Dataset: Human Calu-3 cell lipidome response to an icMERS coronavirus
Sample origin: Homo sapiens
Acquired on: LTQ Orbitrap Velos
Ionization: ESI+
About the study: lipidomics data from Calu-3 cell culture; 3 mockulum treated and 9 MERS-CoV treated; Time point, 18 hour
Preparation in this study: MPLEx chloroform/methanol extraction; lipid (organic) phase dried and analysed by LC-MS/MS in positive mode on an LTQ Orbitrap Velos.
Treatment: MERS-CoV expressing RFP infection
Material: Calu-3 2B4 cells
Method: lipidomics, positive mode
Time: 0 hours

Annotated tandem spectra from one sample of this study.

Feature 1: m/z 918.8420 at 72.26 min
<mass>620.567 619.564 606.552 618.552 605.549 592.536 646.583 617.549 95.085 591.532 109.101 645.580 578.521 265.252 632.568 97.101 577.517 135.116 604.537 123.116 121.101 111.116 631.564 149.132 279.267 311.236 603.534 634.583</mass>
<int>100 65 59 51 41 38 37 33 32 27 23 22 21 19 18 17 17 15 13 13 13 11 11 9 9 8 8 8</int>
<ion>"" "C40H75O4+" "" "" "C39H73O4+" "" "" "C40H73O4+" "C7H11+" "C38H71O4+" "C8H13+" "C42H77O4+" "" "C18H33O+" "" "C7H13+" "C37H69O4+" "C10H15+" "" "C9H15+" "C9H13+" "C8H15+" "C41H75O4+" "C11H17+" "C19H35O+" "C22H31O+" "C39H71O4+" ""</ion>
-> Lipid: TG 55:2 (C58H108O6, [M+NH4]+).

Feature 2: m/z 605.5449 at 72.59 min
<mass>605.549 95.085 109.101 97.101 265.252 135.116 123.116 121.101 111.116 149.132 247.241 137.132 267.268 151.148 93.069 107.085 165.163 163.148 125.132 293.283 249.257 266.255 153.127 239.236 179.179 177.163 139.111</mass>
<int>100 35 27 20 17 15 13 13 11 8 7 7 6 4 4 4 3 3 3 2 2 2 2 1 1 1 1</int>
<ion>"C39H73O4+ (precursor)" "C7H11+" "C8H13+" "C7H13+" "C18H33O+" "C10H15+" "C9H15+" "C9H13+" "C8H15+" "C11H17+" "C18H31+" "C10H17+" "C18H35O+" "C11H19+" "C7H9+" "C8H11+" "C12H21+" "C12H19+" "C9H17+" "C20H37O+" "C18H33+" "" "C10H17O+" "C16H31O+" "C13H23+" "C13H21+" "C9H15O+"</ion>
-> Composition C39H73O4+; not identified further. Class: Glycerolipids.

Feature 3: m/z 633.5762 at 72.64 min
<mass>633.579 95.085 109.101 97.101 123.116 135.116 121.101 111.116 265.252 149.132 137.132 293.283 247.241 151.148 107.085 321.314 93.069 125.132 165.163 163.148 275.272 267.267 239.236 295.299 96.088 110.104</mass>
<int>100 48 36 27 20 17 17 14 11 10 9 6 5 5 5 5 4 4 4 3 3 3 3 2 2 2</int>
<ion>"C41H77O4+ (precursor)" "C7H11+" "C8H13+" "C7H13+" "C9H15+" "C10H15+" "C9H13+" "C8H15+" "C18H33O+" "C11H17+" "C10H17+" "C20H37O+" "C18H31+" "C11H19+" "C8H11+" "C22H41O+" "C7H9+" "C9H17+" "C12H21+" "C12H19+" "C20H35+" "C18H35O+" "C16H31O+" "C20H39O+" "" ""</ion>
-> Ion formula probably C41H77O4+.

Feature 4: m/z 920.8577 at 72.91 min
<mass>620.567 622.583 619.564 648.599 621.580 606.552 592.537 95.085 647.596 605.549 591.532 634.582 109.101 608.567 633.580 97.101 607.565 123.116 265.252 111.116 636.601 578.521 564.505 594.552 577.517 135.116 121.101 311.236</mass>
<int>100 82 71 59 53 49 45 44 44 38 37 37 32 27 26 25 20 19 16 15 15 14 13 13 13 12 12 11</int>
<ion>"" "" "C40H75O4+" "" "C40H77O4+" "" "" "C7H11+" "C42H79O4+" "C39H73O4+" "C38H71O4+" "" "C8H13+" "" "C41H77O4+" "C7H13+" "C39H75O4+" "C9H15+" "C18H33O+" "C8H15+" "" "" "" "" "C37H69O4+" "C10H15+" "C9H13+" "C22H31O+"</ion>
-> [M+NH4]+ of TG 55:1, C58H110O6 (rule-based lipid annotation).

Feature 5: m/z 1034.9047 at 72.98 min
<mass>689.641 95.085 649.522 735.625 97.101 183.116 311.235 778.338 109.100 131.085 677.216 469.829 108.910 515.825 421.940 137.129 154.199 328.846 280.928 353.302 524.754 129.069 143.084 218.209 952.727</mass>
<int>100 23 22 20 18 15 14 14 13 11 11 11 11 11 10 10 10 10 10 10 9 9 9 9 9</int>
<ion>"C45H85O4+" "C7H11+" "" "C49H83O4+" "C7H13+" "C14H15+" "C22H31O+" "" "C8H13+" "C10H11+" "" "" "" "" "" "" "" "" "" "" "" "C10H9+" "" "" ""</ion>
-> Likely formula C67H116O6 ([M+NH4]+, ion C67H120NO6+). Class: Glycerolipids.

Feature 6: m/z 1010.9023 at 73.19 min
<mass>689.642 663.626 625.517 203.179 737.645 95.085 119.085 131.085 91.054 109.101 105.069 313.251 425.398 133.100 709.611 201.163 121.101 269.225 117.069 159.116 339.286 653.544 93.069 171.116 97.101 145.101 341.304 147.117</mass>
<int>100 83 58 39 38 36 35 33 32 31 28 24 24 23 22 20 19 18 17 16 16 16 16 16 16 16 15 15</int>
<ion>"C45H85O4+" "C43H83O4+" "C41H69O4+" "C15H23+" "" "C7H11+" "C9H11+" "C10H11+" "C7H7+" "C8H13+" "C8H9+" "C22H33O+" "C27H53O3+" "C10H13+" "C47H81O4+" "C15H21+" "C9H13+" "C20H29+" "C9H9+" "C12H15+" "" "" "C7H9+" "C13H15+" "C7H13+" "C11H13+" "C21H41O3+" "C11H15+"</ion>
-> [M+NH4]+ of TG 62:5, C65H116O6 (rule-based lipid annotation). Only the total of carbons and double bonds is known.

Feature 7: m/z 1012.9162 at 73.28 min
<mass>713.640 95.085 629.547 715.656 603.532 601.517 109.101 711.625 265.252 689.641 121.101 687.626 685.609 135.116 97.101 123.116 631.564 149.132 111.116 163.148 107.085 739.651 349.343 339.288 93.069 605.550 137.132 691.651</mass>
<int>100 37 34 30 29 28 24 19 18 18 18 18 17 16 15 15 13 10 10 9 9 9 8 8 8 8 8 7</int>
<ion>"C47H85O4+" "C7H11+" "C41H73O4+" "C47H87O4+" "C39H71O4+" "C39H69O4+" "C8H13+" "C47H83O4+" "C18H33O+" "C45H85O4+" "C9H13+" "C45H83O4+" "C45H81O4+" "C10H15+" "C7H13+" "C9H15+" "C41H75O4+" "C11H17+" "C8H15+" "C12H19+" "C8H11+" "" "" "C21H39O3+" "C7H9+" "C39H73O4+" "C10H17+" ""</ion>
-> triacylglycerol; TG 62:4; C65H118O6; [M+NH4]+.

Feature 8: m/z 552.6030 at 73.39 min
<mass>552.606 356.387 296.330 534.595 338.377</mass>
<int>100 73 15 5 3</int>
<ion>"C37H78NO+ (precursor)" "C23H50NO+ loss of C14H28" "C20H42N+" "C37H76N+ loss of H2O" "C23H48N+"</ion>
-> Composition C37H78NO+; not identified further.

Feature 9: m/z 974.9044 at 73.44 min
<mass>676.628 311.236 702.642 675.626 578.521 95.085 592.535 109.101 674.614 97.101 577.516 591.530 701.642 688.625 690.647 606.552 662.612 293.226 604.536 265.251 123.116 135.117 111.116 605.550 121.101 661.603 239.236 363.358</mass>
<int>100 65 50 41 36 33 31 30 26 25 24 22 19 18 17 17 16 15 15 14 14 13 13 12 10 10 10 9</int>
<ion>"" "C22H31O+" "" "C44H83O4+" "" "C7H11+" "" "C8H13+" "" "C7H13+" "C37H69O4+" "C38H71O4+" "C46H85O4+" "" "" "" "" "C22H29+" "" "C18H33O+" "C9H15+" "C10H15+" "C8H15+" "C39H73O4+" "C9H13+" "" "C16H31O+" ""</ion>
-> Lipid: TG 59:2 (C62H116O6, [M+NH4]+).
